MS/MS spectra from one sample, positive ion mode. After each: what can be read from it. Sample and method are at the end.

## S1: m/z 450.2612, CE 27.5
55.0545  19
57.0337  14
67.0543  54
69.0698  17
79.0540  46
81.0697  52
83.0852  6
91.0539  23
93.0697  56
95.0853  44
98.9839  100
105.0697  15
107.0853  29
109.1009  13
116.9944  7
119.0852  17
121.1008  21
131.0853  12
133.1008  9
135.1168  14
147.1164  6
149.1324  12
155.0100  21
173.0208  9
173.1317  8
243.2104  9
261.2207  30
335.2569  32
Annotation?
Composition C21H41NO7P+; not identified further. Confidence 0.99.
Annotated peaks: 55.0545 C4H7+; 57.0337 C3H5O+; 67.0543 C5H7+; 69.0698 C5H9+; 79.0540 C6H7+; 81.0697 C6H9+; 83.0852 C6H11+; 91.0539 C7H7+; 93.0697 C7H9+; 95.0853 C7H11+; 98.9839 H4O4P+; 105.0697 C8H9+; 107.0853 C8H11+; 109.1009 C8H13+; 119.0852 C9H11+; 121.1008 C9H13+; 131.0853 C10H11+; 133.1008 C10H13+; 135.1168 C10H15+; 147.1164 C11H15+; 149.1324 C11H17+; 155.0100 C3H8O5P+; 173.0208 C3H10O6P+; 173.1317 C13H17+; 243.2104 C18H27+; 261.2207 C18H29O+

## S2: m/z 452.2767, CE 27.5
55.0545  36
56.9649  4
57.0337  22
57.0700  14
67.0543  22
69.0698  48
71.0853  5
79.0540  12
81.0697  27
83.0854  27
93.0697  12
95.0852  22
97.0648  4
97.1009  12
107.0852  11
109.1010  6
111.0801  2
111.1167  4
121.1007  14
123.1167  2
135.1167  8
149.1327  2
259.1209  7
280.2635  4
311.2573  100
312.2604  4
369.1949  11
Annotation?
Lipid: LPE 16:1 (C21H42NO7P, [M+H]+). The chain is known only by its carbons and double bonds.
Annotated peaks: 55.0545 C4H7+; 57.0337 C3H5O+; 57.0700 C4H9+; 67.0543 C5H7+; 69.0698 C5H9+; 71.0853 C5H11+; 79.0540 C6H7+; 81.0697 C6H9+; 83.0854 C6H11+; 93.0697 C7H9+; 95.0852 C7H11+; 97.0648 C6H9O+; 97.1009 C7H13+; 107.0852 C8H11+; 109.1010 C8H13+; 121.1007 C9H13+; 135.1167 C10H15+; 311.2573 C19H35O3+

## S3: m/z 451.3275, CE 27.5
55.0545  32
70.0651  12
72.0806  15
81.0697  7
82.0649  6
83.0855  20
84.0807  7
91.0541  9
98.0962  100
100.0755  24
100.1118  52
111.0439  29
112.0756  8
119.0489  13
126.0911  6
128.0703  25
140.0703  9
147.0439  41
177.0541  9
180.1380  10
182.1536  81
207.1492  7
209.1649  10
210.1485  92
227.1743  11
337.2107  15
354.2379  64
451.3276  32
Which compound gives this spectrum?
Tentative composition C24H43N4O4+. Confidence 0.67.
Candidates for C24H42N4O4 [M+H]+, with the chance of each: O=C1CC=CCC(=O)NCCCCCCNC(=O)CCCCC(=O)NCCCCCCN1 (in silico) 0.12; other 0.88
Annotated peaks: 55.0545 C4H7+; 70.0651 C4H8N+; 72.0806 C4H10N+; 81.0697 C6H9+; 82.0649 C5H8N+; 83.0855 C6H11+; 84.0807 C5H10N+; 91.0541 C7H7+; 98.0962 C6H12N+; 100.0755 C5H10NO+; 100.1118 C6H14N+; 111.0439 C6H7O2+; 112.0756 C6H10NO+; 119.0489 C8H7O+; 126.0911 C7H12NO+; 128.0703 C6H10NO2+; 140.0703 C7H10NO2+; 147.0439 C9H7O2+; 177.0541 C10H9O3+; 180.1380 C11H18NO+; 182.1536 C11H20NO+; 207.1492 C12H19N2O+; 209.1649 C12H21N2O+; 210.1485 C12H20NO2+; 227.1743 C12H23N2O2+; 337.2107 C18H29N2O4+; 354.2379 C18H32N3O4+ loss of C6H11N; 451.3276 C24H43N4O4+ precursor

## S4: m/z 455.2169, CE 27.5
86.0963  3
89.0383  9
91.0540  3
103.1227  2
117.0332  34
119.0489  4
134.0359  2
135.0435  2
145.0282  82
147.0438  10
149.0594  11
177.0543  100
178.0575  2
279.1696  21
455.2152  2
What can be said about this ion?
C25H31N2O6+; most likely C25H30N2O6 as [M+H]+. No structure assigned. Confidence 0.96.
Candidates for C25H30N2O6 [M+H]+, with the chance of each: COc1cc(C=CC(=O)NCCCCCNC(=O)C=Cc2ccc(O)c(OC)c2)ccc1O (in silico) 0.21; other 0.79
Annotated peaks: 89.0383 C7H5+; 117.0332 C8H5O+; 145.0282 C9H5O2+; 147.0438 C9H7O2+; 149.0594 C9H9O2+; 177.0543 C10H9O3+; 279.1696 C15H23N2O3+; 455.2152 C25H31N2O6+ precursor

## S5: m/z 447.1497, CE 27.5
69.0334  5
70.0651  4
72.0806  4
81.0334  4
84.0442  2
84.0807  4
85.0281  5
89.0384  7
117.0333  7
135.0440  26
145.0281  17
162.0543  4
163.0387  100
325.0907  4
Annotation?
C19H27O12+; most likely C19H26O12 as [M+H]+. No structure assigned. Confidence 0.94.
Candidates for C19H26O12 [M+H]+, with the chance of each: O=C(C=Cc1ccc(O)c(O)c1)OCC1OC(OCC(O)C(O)CO)C(O)C(O)C1O 0.49; other 0.51
Annotated peaks: 69.0334 C4H5O+; 85.0281 C4H5O2+; 89.0384 C7H5+; 117.0333 C8H5O+; 135.0440 C8H7O2+; 145.0281 C9H5O2+; 163.0387 C9H7O3+

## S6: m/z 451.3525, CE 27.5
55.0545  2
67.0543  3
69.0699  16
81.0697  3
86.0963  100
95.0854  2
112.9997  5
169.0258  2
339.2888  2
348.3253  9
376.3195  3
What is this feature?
C26H47N2O4+; most likely C26H46N2O4 as [M+H]+. No structure assigned. Confidence 0.93.
Annotated peaks: 69.0699 C5H9+; 86.0963 C5H12N+; 348.3253 C23H42NO+

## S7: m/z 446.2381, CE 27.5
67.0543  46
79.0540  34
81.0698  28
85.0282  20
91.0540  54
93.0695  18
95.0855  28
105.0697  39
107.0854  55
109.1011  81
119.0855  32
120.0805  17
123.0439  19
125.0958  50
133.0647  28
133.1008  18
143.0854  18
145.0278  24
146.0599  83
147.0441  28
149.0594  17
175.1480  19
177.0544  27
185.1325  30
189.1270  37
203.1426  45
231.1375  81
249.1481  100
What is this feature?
Composition C21H36NO9+; not identified further. Confidence 0.99.
Annotated peaks: 67.0543 C5H7+; 79.0540 C6H7+; 81.0698 C6H9+; 85.0282 C4H5O2+; 91.0540 C7H7+; 93.0695 C7H9+; 95.0855 C7H11+; 105.0697 C8H9+; 107.0854 C8H11+; 109.1011 C8H13+; 119.0855 C9H11+; 123.0439 C7H7O2+; 125.0958 C8H13O+; 133.0647 C9H9O+; 133.1008 C10H13+; 143.0854 C11H11+; 145.0278 C9H5O2+; 147.0441 C9H7O2+; 149.0594 C9H9O2+; 175.1480 C13H19+; 177.0544 C10H9O3+; 185.1325 C14H17+; 189.1270 C13H17O+; 203.1426 C14H19O+; 231.1375 C15H19O2+; 249.1481 C15H21O3+

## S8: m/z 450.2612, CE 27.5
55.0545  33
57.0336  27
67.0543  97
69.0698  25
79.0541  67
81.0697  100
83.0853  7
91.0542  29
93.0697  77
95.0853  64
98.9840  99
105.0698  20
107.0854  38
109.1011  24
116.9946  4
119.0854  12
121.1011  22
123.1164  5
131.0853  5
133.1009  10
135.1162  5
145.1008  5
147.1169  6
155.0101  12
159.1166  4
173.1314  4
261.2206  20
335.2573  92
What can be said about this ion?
Composition C21H41NO7P+; not identified further. Class: Glycerophospholipids. Confidence 0.99.
Annotated peaks: 55.0545 C4H7+; 57.0336 C3H5O+; 67.0543 C5H7+; 69.0698 C5H9+; 79.0541 C6H7+; 81.0697 C6H9+; 83.0853 C6H11+; 91.0542 C7H7+; 93.0697 C7H9+; 95.0853 C7H11+; 98.9840 H4O4P+; 105.0698 C8H9+; 107.0854 C8H11+; 109.1011 C8H13+; 119.0854 C9H11+; 121.1011 C9H13+; 123.1164 C9H15+; 131.0853 C10H11+; 133.1009 C10H13+; 135.1162 C10H15+; 145.1008 C11H13+; 147.1169 C11H15+; 155.0101 C3H8O5P+; 159.1166 C12H15+; 173.1314 C13H17+; 261.2206 C18H29O+

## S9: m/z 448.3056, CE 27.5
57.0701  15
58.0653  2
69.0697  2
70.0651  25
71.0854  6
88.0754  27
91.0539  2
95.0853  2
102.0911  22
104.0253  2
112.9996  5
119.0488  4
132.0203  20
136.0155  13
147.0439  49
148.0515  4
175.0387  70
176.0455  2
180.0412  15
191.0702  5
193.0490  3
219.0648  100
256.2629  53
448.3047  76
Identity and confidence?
Tentative composition C26H42NO5+. Confidence 0.51.
Annotated peaks: 57.0701 C4H9+; 70.0651 C4H8N+; 71.0854 C5H11+; 88.0754 C4H10NO+; 102.0911 C5H12NO+; 119.0488 C8H7O+; 136.0155 C7H4O3+•; 147.0439 C9H7O2+; 175.0387 C10H7O3+; 180.0412 C9H8O4+•; 191.0702 C11H11O3+; 219.0648 C12H11O4+; 256.2629 C16H34NO+; 448.3047 C26H42NO5+ precursor

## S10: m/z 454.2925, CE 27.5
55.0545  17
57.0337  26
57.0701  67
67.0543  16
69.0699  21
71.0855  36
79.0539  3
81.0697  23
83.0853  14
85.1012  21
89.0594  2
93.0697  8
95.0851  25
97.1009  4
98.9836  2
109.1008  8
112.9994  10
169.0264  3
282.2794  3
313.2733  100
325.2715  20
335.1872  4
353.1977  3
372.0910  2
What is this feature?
LPE 16:0, C21H44NO7P, [M+H]+; lysophosphatidylethanolamine by its class-specific fragments. Branching and the place of the chain on the backbone are not determined.
Annotated peaks: 55.0545 C4H7+; 57.0337 C3H5O+; 57.0701 C4H9+; 67.0543 C5H7+; 69.0699 C5H9+; 71.0855 C5H11+; 81.0697 C6H9+; 83.0853 C6H11+; 85.1012 C6H13+; 93.0697 C7H9+; 95.0851 C7H11+; 97.1009 C7H13+; 109.1008 C8H13+; 112.9994 CH6O4P+; 313.2733 C19H37O3+

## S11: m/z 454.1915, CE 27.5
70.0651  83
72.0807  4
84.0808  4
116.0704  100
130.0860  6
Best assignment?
Level 4: C18H32NO12+.

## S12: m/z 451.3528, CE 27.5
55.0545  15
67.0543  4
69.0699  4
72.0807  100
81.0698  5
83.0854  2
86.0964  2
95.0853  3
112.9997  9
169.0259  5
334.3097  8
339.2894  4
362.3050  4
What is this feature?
C26H47N2O4+; most likely C26H46N2O4 as [M+H]+. No structure assigned. Confidence 0.91.
Annotated peaks: 55.0545 C4H7+; 67.0543 C5H7+; 69.0699 C5H9+; 72.0807 C4H10N+; 81.0698 C6H9+; 334.3097 C22H40NO+; 339.2894 C21H39O3+

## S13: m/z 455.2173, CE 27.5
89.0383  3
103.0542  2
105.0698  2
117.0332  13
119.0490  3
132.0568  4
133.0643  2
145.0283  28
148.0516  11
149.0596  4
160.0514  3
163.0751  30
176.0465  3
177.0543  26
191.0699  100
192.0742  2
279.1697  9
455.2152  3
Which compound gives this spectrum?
C25H31N2O6+; most likely C25H30N2O6 as [M+H]+. No structure assigned. Class: Cinnamic acids and derivatives. Confidence 0.95.
Annotated peaks: 117.0332 C8H5O+; 145.0283 C9H5O2+; 148.0516 C9H8O2+•; 149.0596 C9H9O2+; 163.0751 C10H11O2+; 177.0543 C10H9O3+; 191.0699 C11H11O3+; 279.1697 C15H23N2O3+; 455.2152 C25H31N2O6+ precursor

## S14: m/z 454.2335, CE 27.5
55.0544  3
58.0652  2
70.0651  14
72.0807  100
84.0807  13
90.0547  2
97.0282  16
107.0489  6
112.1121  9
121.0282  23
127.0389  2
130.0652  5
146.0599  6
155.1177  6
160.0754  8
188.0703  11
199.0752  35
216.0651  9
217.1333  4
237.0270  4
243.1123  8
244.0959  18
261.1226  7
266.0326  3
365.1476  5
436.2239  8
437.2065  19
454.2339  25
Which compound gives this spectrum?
C25H32N3O5+; most likely C25H31N3O5 as [M+H]+. No structure assigned. Confidence 0.82.
Annotated peaks: 70.0651 C4H8N+; 72.0807 C4H10N+; 84.0807 C5H10N+; 97.0282 C5H5O2+; 107.0489 C7H7O+; 112.1121 C7H14N+; 121.0282 C7H5O2+; 130.0652 C9H8N+; 146.0599 C9H8NO+; 155.1177 C8H15N2O+; 160.0754 C10H10NO+; 188.0703 C11H10NO2+; 199.0752 C13H11O2+; 216.0651 C12H10NO3+; 217.1333 C13H17N2O+; 243.1123 C14H15N2O2+; 244.0959 C14H14NO3+; 261.1226 C14H17N2O3+; 436.2239 C25H30N3O4+ loss of H2O; 437.2065 C25H29N2O5+ loss of NH3; 454.2339 C25H32N3O5+ precursor

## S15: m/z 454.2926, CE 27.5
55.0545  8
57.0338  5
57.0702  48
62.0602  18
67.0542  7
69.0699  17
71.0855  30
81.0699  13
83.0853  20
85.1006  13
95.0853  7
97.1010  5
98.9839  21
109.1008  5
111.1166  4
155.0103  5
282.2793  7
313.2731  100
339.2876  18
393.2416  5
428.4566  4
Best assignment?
lysophosphatidylethanolamine; LPE 16:0; C21H44NO7P; [M+H]+.
Annotated peaks: 55.0545 C4H7+; 57.0338 C3H5O+; 57.0702 C4H9+; 62.0602 C2H8NO+; 67.0542 C5H7+; 69.0699 C5H9+; 71.0855 C5H11+; 81.0699 C6H9+; 83.0853 C6H11+; 85.1006 C6H13+; 95.0853 C7H11+; 97.1010 C7H13+; 98.9839 H4O4P+; 109.1008 C8H13+; 155.0103 C3H8O5P+; 282.2793 C18H36NO+; 313.2731 C19H37O3+

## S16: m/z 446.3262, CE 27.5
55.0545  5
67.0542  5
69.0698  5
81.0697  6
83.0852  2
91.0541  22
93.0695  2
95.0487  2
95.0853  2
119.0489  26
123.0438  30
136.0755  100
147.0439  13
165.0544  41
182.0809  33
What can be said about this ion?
Composition C27H44NO4+; not identified further. Class: Carboxylic acids and derivatives. Confidence 1.00.
Annotated peaks: 55.0545 C4H7+; 67.0542 C5H7+; 69.0698 C5H9+; 81.0697 C6H9+; 91.0541 C7H7+; 119.0489 C8H7O+; 123.0438 C7H7O2+; 136.0755 C8H10NO+; 147.0439 C9H7O2+; 165.0544 C9H9O3+; 182.0809 C9H12NO3+

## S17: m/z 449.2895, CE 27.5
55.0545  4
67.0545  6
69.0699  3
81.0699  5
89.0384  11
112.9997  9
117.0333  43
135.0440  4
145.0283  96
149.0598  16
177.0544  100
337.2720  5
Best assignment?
C26H41O6+; most likely C26H40O6 as [M+H]+. No structure assigned. Confidence 0.98.
Candidates for C26H40O6 [M+H]+, with the chance of each: 16-feruloyloxypalmitic acid, COc1cc(C=CC(=O)OCCCCCCCCCCCCCCCC(=O)O)ccc1O 0.48; COC(=O)CCCCCCCCCCCCCCOC(=O)C=Cc1ccc(O)c(OC)c1 (in silico) 0.03; other 0.49
Annotated peaks: 55.0545 C4H7+; 67.0545 C5H7+; 81.0699 C6H9+; 89.0384 C7H5+; 117.0333 C8H5O+; 145.0283 C9H5O2+; 149.0598 C9H9O2+; 177.0544 C10H9O3+

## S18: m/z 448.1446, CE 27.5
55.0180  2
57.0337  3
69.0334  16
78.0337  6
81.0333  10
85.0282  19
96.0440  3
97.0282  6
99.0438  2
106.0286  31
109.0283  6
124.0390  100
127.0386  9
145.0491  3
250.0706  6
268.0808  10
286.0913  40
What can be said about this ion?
Composition C18H26NO12+; not identified further. Confidence 1.00.
Annotated peaks: 69.0334 C4H5O+; 78.0337 C5H4N+; 81.0333 C5H5O+; 85.0282 C4H5O2+; 97.0282 C5H5O2+; 106.0286 C6H4NO+; 109.0283 C6H5O2+; 124.0390 C6H6NO2+; 127.0386 C6H7O3+; 250.0706 C12H12NO5+; 268.0808 C12H14NO6+; 286.0913 C12H16NO7+

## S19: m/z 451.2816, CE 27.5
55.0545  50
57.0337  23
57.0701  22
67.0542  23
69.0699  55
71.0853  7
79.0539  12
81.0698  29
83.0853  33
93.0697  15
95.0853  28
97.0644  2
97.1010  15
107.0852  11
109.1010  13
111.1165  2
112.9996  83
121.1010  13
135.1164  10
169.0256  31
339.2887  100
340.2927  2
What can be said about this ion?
C22H44O7P+; most likely C22H43O7P as [M+H]+. No structure assigned. Class: Glycerophospholipids. Confidence 0.93.
Candidates for C22H43O7P [M+H]+, with the chance of each: CCCCCCCCC=CCCCCCCCC(=O)OCC(O)COP(=O)(O)OC 0.50; CCCCCCCCC=CCCCCCCCC(=O)OC(CO)COP(=O)(O)OC 0.07; other 0.43
Annotated peaks: 55.0545 C4H7+; 57.0337 C3H5O+; 57.0701 C4H9+; 67.0542 C5H7+; 69.0699 C5H9+; 71.0853 C5H11+; 79.0539 C6H7+; 81.0698 C6H9+; 83.0853 C6H11+; 93.0697 C7H9+; 95.0853 C7H11+; 97.1010 C7H13+; 107.0852 C8H11+; 109.1010 C8H13+; 112.9996 CH6O4P+; 121.1010 C9H13+; 135.1164 C10H15+; 169.0256 C4H10O5P+; 339.2887 C21H39O3+

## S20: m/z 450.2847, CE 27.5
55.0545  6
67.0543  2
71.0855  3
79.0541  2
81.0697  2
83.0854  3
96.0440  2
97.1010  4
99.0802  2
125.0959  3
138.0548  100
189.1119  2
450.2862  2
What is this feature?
Tentative composition C25H40NO6+. Confidence 0.60.
Annotated peaks: 55.0545 C4H7+; 97.1010 C7H13+; 138.0548 C7H8NO2+; 450.2862 C25H40NO6+ precursor

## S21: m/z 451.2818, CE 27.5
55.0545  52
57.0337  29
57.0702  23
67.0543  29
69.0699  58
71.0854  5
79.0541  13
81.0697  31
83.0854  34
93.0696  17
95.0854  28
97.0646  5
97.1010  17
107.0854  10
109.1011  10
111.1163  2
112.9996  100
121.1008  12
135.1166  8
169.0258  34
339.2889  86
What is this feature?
C22H44O7P+; most likely C22H43O7P as [M+H]+. No structure assigned. Class: Glycerophospholipids. Confidence 0.93.
Candidates for C22H43O7P [M+H]+, with the chance of each: CCCCCCCCC=CCCCCCCCC(=O)OCC(O)COP(=O)(O)OC 0.50; CCCCCCCCC=CCCCCCCCC(=O)OC(CO)COP(=O)(O)OC 0.07; other 0.43
Annotated peaks: 55.0545 C4H7+; 57.0337 C3H5O+; 57.0702 C4H9+; 67.0543 C5H7+; 69.0699 C5H9+; 71.0854 C5H11+; 79.0541 C6H7+; 81.0697 C6H9+; 83.0854 C6H11+; 93.0696 C7H9+; 95.0854 C7H11+; 97.0646 C6H9O+; 97.1010 C7H13+; 107.0854 C8H11+; 109.1011 C8H13+; 112.9996 CH6O4P+; 121.1008 C9H13+; 135.1166 C10H15+; 169.0258 C4H10O5P+; 339.2889 C21H39O3+

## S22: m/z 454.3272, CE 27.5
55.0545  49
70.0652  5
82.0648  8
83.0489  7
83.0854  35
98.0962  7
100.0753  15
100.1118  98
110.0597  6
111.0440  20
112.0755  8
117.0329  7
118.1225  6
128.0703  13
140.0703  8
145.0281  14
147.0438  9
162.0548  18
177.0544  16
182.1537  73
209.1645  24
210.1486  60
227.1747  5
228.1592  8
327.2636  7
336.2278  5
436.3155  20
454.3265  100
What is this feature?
C24H44N3O5+; most likely C24H43N3O5 as [M+H]+. No structure assigned. Confidence 0.77.
Annotated peaks: 55.0545 C4H7+; 70.0652 C4H8N+; 82.0648 C5H8N+; 83.0489 C5H7O+; 83.0854 C6H11+; 98.0962 C6H12N+; 100.0753 C5H10NO+; 100.1118 C6H14N+; 110.0597 C6H8NO+; 111.0440 C6H7O2+; 112.0755 C6H10NO+; 117.0329 C8H5O+; 118.1225 C6H16NO+; 128.0703 C6H10NO2+; 140.0703 C7H10NO2+; 145.0281 C9H5O2+; 147.0438 C9H7O2+; 162.0548 C9H8NO2+; 177.0544 C10H9O3+; 182.1537 C11H20NO+; 209.1645 C12H21N2O+; 210.1486 C12H20NO2+; 227.1747 C12H23N2O2+; 228.1592 C12H22NO3+; 327.2636 C18H35N2O3+; 336.2278 C18H30N3O3+; 436.3155 C24H42N3O4+ loss of H2O; 454.3265 C24H44N3O5+ precursor

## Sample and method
Source given for the study: Zea mays
Instrument: Q Exactive
Dataset: Reference metabolome of Zea mays, several tissues, redundant spectra removed
